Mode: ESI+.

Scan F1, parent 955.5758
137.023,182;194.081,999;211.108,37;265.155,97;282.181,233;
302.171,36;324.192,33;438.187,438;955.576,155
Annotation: Unassigned. tR 348 s.

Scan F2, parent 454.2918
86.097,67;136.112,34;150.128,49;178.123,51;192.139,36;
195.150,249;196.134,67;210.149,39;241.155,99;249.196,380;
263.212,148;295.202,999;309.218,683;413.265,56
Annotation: Ion C23H40N3O6+, likely [M+H]+ of C23H39N3O6; structure open. (p = 0.96). tR 351 s.
Peak formulas, by exact mass: 413.265 C21H37N2O6+ | 309.218 C17H29N2O3+ | 295.202 C16H27N2O3+ | 263.212 C16H27N2O+ | 249.196 C15H25N2O+ | 241.155 C12H21N2O3+ | 196.134 C11H18NO2+ | 195.150 C11H19N2O+ | 178.123 C11H16NO+ | 150.128 C10H16N+ | 86.097 C5H12N+

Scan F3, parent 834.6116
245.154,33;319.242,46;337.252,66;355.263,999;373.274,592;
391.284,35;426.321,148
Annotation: Composition C48H84NO10+; not identified further. (p = 0.95). tR 355 s.
Peak formulas, by exact mass: 426.321 C24H44NO5+ | 373.274 C24H37O3+ | 355.263 C24H35O2+ | 337.252 C24H33O+ | 319.242 C24H31+

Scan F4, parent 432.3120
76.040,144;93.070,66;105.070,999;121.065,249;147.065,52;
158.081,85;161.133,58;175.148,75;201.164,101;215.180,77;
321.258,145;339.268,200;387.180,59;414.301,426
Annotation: Composition C26H42NO4+; not identified further. Class: Steroids and steroid derivatives. (p = 1.00). tR 359 s.
Peak formulas, by exact mass: 414.301 C26H40NO3+ | 339.268 C24H35O+ | 321.258 C24H33+ | 215.180 C16H23+ | 201.164 C15H21+ | 175.148 C13H19+ | 161.133 C12H17+ | 158.081 C7H12NO3+ | 147.065 C6H11O4+ | 121.065 C8H9O+ | 105.070 C8H9+ | 93.070 C7H9+ | 76.040 C2H6NO2+

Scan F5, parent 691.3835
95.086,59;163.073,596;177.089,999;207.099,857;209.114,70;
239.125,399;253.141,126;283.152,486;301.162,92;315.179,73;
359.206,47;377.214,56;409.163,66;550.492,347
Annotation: Not annotated. tR 361 s.

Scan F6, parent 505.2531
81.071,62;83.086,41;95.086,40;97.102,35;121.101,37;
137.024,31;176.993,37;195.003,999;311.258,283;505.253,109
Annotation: Ion C22H43NaO9P+, likely [M+Na]+ of C22H43O9P; structure open. (p = 0.99). tR 363 s.
Peak formulas, by exact mass: 505.253 C22H43NaO9P+ precursor | 311.258 C19H35O3+ | 195.003 C3H9NaO6P+ | 95.086 C7H11+ | 83.086 C6H11+ | 81.071 C6H9+

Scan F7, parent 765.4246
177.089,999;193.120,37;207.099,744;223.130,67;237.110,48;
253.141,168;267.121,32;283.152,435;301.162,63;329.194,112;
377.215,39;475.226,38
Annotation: Not annotated. tR 369 s.

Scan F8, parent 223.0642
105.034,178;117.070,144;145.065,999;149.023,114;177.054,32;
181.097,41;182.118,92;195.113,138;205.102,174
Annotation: Unassigned. tR 384 s.

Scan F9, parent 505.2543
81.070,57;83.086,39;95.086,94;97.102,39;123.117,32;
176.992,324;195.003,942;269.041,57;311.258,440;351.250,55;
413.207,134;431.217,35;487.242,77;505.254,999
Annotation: [M+Na]+ of LPG 16:1, C22H43O9P. (p = 0.97). tR 388 s.
Peak formulas, by exact mass: 505.254 C22H43NaO9P+ precursor | 487.242 C22H41NaO8P+ | 413.207 C19H35NaO6P+ | 311.258 C19H35O3+ | 269.041 C6H15NaO8P+ | 195.003 C3H9NaO6P+ | 176.992 C3H7NaO5P+ | 97.102 C7H13+ | 95.086 C7H11+ | 83.086 C6H11+ | 81.070 C6H9+

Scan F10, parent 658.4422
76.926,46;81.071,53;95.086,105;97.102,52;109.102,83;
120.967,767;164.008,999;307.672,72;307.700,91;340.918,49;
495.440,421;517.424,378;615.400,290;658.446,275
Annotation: Ion C33H66NNaO8P+, likely [M+Na]+ of C33H66NO8P; structure open. (p = 0.99). tR 389 s.
Peak formulas, by exact mass: 658.446 C33H66NNaO8P+ precursor | 615.400 C31H61NaO8P+ | 517.424 C31H58NaO4+ | 164.008 C2H8NNaO4P+ | 109.102 C8H13+ | 97.102 C7H13+ | 95.086 C7H11+ | 81.071 C6H9+

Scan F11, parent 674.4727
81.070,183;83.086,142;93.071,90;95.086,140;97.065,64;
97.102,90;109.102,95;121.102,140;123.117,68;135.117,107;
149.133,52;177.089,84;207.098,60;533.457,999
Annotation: Composition C36H69NO8P+; not identified further. Class: Glycerophospholipids. (p = 0.99). tR 390 s.
Peak formulas, by exact mass: 533.457 C34H61O4+ | 149.133 C11H17+ | 135.117 C10H15+ | 123.117 C9H15+ | 121.102 C9H13+ | 109.102 C8H13+ | 97.102 C7H13+ | 97.065 C6H9O+ | 95.086 C7H11+ | 93.071 C7H9+ | 83.086 C6H11+ | 81.070 C6H9+

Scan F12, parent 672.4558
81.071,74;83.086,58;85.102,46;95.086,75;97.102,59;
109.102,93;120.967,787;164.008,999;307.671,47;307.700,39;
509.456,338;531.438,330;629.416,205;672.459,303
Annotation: [M+Na]+ of PE 29:0, C34H68NO8P. (p = 0.99). tR 422 s.
Peak formulas, by exact mass: 672.459 C34H68NNaO8P+ precursor | 629.416 C32H63NaO8P+ | 531.438 C32H60NaO4+ | 164.008 C2H8NNaO4P+ | 109.102 C8H13+ | 97.102 C7H13+ | 95.086 C7H11+ | 85.102 C6H13+ | 83.086 C6H11+ | 81.071 C6H9+

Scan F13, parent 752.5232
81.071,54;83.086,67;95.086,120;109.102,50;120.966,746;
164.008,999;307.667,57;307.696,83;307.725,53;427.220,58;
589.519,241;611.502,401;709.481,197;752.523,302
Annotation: Ion C40H76NNaO8P+, likely [M+Na]+ of C40H76NO8P; structure open. (p = 0.92). tR 448 s.
Peak formulas, by exact mass: 752.523 C40H76NNaO8P+ precursor | 709.481 C38H71NaO8P+ | 611.502 C38H68NaO4+ | 164.008 C2H8NNaO4P+ | 109.102 C8H13+ | 95.086 C7H11+ | 83.086 C6H11+ | 81.071 C6H9+

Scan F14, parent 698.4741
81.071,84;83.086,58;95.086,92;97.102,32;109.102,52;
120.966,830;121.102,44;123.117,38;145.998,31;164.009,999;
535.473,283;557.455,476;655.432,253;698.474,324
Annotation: Ion C36H70NNaO8P+, likely [M+Na]+ of C36H70NO8P; structure open. (p = 0.96). tR 467 s.
Peak formulas, by exact mass: 698.474 C36H70NNaO8P+ precursor | 655.432 C34H65NaO8P+ | 557.455 C34H62NaO4+ | 535.473 C34H63O4+ | 164.009 C2H8NNaO4P+ | 121.102 C9H13+ | 109.102 C8H13+ | 95.086 C7H11+ | 83.086 C6H11+ | 81.071 C6H9+

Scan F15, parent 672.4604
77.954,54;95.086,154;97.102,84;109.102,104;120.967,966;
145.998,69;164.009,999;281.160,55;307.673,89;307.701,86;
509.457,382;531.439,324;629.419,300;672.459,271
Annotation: [M+Na]+ of PE 29:0, C34H68NO8P. (p = 0.98). tR 470 s.
Peak formulas, by exact mass: 672.459 C34H68NNaO8P+ precursor | 531.439 C32H60NaO4+ | 164.009 C2H8NNaO4P+ | 145.998 C2H6NNaO3P+ | 109.102 C8H13+ | 97.102 C7H13+ | 95.086 C7H11+

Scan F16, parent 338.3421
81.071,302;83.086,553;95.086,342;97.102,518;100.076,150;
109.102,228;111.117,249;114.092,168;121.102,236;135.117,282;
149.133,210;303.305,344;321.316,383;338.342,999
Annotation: Ion C22H44NO+, likely [M+H]+ of C22H43NO; structure open. Class: Fatty Acyls. (p = 0.96). tR 475 s.
Peak formulas, by exact mass: 338.342 C22H44NO+ precursor | 321.316 C22H41O+ | 303.305 C22H39+ | 149.133 C11H17+ | 135.117 C10H15+ | 121.102 C9H13+ | 114.092 C6H12NO+ | 111.117 C8H15+ | 109.102 C8H13+ | 100.076 C5H10NO+ | 97.102 C7H13+ | 95.086 C7H11+ | 83.086 C6H11+ | 81.071 C6H9+

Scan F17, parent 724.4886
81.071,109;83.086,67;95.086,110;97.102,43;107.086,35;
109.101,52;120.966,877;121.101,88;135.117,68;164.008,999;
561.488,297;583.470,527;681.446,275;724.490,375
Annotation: Ion C38H72NNaO8P+, likely [M+Na]+ of C38H72NO8P; structure open. (p = 0.99). tR 482 s.
Peak formulas, by exact mass: 724.490 C38H72NNaO8P+ precursor | 681.446 C36H67NaO8P+ | 583.470 C36H64NaO4+ | 164.008 C2H8NNaO4P+ | 135.117 C10H15+ | 121.101 C9H13+ | 109.101 C8H13+ | 97.102 C7H13+ | 95.086 C7H11+ | 83.086 C6H11+ | 81.071 C6H9+

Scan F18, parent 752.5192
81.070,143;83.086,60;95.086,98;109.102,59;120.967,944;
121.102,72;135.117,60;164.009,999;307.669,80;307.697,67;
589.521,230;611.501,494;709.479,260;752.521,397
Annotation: Ion C40H76NNaO8P+, likely [M+Na]+ of C40H76NO8P; structure open. Class: Glycerophospholipids. (p = 0.93). tR 484 s.
Peak formulas, by exact mass: 752.521 C40H76NNaO8P+ precursor | 709.479 C38H71NaO8P+ | 611.501 C38H68NaO4+ | 589.521 C38H69O4+ | 164.009 C2H8NNaO4P+ | 135.117 C10H15+ | 121.102 C9H13+ | 109.102 C8H13+ | 95.086 C7H11+ | 83.086 C6H11+ | 81.070 C6H9+

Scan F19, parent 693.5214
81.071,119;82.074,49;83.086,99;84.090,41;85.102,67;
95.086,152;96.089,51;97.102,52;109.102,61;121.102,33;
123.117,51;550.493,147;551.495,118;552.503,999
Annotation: Formula only (level 4): ion C36H74N2O8P+; adduct uncertain. tR 509 s.
Peak formulas, by exact mass: 123.117 C9H15+ | 109.102 C8H13+ | 97.102 C7H13+ | 95.086 C7H11+ | 85.102 C6H13+ | 83.086 C6H11+ | 81.071 C6H9+

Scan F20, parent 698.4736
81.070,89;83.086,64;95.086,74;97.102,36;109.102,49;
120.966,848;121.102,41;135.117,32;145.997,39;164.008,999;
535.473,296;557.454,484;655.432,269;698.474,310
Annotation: Ion C36H70NNaO8P+, likely [M+Na]+ of C36H70NO8P; structure open. (p = 0.96). tR 522 s.
Peak formulas, by exact mass: 698.474 C36H70NNaO8P+ precursor | 655.432 C34H65NaO8P+ | 557.454 C34H62NaO4+ | 535.473 C34H63O4+ | 164.008 C2H8NNaO4P+ | 121.102 C9H13+ | 109.102 C8H13+ | 95.086 C7H11+ | 83.086 C6H11+ | 81.070 C6H9+

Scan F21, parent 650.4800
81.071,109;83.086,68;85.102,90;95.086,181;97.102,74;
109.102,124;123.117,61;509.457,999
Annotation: Composition C34H69NO8P+; not identified further. (p = 0.99). tR 529 s.
Peak formulas, by exact mass: 509.457 C32H61O4+ | 123.117 C9H15+ | 109.102 C8H13+ | 97.102 C7H13+ | 95.086 C7H11+ | 85.102 C6H13+ | 83.086 C6H11+ | 81.071 C6H9+

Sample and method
Species: Alteromonas
Instrument: Q Exactive
Genotype: wild type
Extract: PPL SPE, not acidified
Medium: iron-free medium
Title: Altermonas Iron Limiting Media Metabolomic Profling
